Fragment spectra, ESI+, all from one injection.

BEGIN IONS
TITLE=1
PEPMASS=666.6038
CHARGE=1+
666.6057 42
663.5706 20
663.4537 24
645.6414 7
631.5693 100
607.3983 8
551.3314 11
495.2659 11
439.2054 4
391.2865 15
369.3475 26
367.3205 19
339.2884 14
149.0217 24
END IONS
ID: Ion C41H80NO5+, likely [M+NH4]+ of C41H76O5; structure open. Confidence 0.99. Observed at 8.5 min.
Assigned peaks: 339.2884: C21H39O3+; 367.3205: C23H43O3+; 631.5693: C41H75O4+ loss of H2O + NH3; 666.6057: C41H80NO5+ (precursor)

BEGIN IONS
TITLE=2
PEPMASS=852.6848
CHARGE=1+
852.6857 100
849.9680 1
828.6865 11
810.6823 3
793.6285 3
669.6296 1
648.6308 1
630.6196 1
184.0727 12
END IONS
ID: ether phosphatidylcholine; PC O-42:4; C50H94NO7P; [M+H]+. Sum composition; the individual chains are not resolved. Observed at 8.2 min.
Assigned peaks: 184.0727: C5H15NO4P+; 630.6196: C42H80NO2+; 648.6308: C42H82NO3+; 793.6285: C47H88NO6P+•; 852.6857: C50H95NO7P+ (precursor)

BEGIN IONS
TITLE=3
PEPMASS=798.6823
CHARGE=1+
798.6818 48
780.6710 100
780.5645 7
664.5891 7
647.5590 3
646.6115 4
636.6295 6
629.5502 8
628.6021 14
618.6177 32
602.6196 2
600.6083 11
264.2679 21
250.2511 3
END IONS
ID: Ion formula C47H92NO8+; adduct and structure open. Confidence 1.00. Observed at 8.1 min.
Assigned peaks: 264.2679: C18H34N+; 600.6083: C41H78NO+ loss of C6H14O7; 618.6177: C41H80NO2+ loss of C6H12O6; 636.6295: C41H82NO3+ loss of C6H10O5; 664.5891: C41H78NO5+ loss of C6H14O3; 780.6710: C47H90NO7+ loss of H2O; 798.6818: C47H92NO8+ (precursor)

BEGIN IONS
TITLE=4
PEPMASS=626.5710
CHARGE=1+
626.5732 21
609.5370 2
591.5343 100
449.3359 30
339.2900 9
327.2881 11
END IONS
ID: Ion C38H76NO5+, likely [M+NH4]+ of C38H72O5; structure open. Confidence 0.97. Observed at 8.2 min.
Assigned peaks: 327.2881: C20H39O3+; 339.2900: C21H39O3+; 591.5343: C38H71O4+ loss of H2O + NH3; 626.5732: C38H76NO5+ (precursor)

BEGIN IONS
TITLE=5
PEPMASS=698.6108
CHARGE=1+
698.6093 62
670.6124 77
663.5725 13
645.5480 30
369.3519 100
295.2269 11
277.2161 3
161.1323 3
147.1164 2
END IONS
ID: Ion formula C45H80NO4+; adduct and structure open. Confidence 0.98. Observed at 8.5 min.
Assigned peaks: 295.2269: C18H31O3+; 369.3519: C27H45+; 663.5725: C45H75O3+ loss of H2O + NH3; 670.6124: C44H80NO3+ loss of CO; 698.6093: C45H80NO4+ (precursor)

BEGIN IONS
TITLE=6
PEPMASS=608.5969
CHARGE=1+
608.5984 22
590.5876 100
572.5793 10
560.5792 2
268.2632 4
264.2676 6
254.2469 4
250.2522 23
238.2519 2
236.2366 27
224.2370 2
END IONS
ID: Ion formula C39H78NO3+; adduct and structure open. Class: Sphingolipids. Confidence 1.00. Observed at 8.2 min.
Assigned peaks: 236.2366: C16H30N+; 250.2522: C17H32N+; 264.2676: C18H34N+; 572.5793: C39H74NO+ loss of 2 H2O; 590.5876: C39H76NO2+ loss of H2O; 608.5984: C39H78NO3+ (precursor)

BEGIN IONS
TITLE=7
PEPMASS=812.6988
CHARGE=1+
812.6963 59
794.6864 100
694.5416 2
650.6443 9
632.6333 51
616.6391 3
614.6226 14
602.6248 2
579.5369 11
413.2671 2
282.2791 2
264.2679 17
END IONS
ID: Ion formula C48H94NO8+; adduct and structure open. Class: Sphingolipids. Confidence 1.00. Observed at 8.3 min.
Assigned peaks: 264.2679: C18H34N+; 579.5369: C37H71O4+; 614.6226: C42H80NO+ loss of C6H14O7; 632.6333: C42H82NO2+ loss of C6H12O6; 650.6443: C42H84NO3+ loss of C6H10O5; 794.6864: C48H92NO7+ loss of H2O; 812.6963: C48H94NO8+ (precursor)

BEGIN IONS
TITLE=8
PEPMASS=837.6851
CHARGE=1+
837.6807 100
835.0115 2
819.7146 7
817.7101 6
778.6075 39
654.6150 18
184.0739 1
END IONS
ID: Lipid SM 42:1;O2 (C47H95N2O6P, [M+Na]+); chains and positions are not fixed. Confidence 0.93. Observed at 8.1 min.
Assigned peaks: 778.6075: C44H86NNaO6P+ loss of C3H9N; 837.6807: C47H95N2NaO6P+ (precursor)

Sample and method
Method: QTOF positive mode
Run type: pooled QC
Study: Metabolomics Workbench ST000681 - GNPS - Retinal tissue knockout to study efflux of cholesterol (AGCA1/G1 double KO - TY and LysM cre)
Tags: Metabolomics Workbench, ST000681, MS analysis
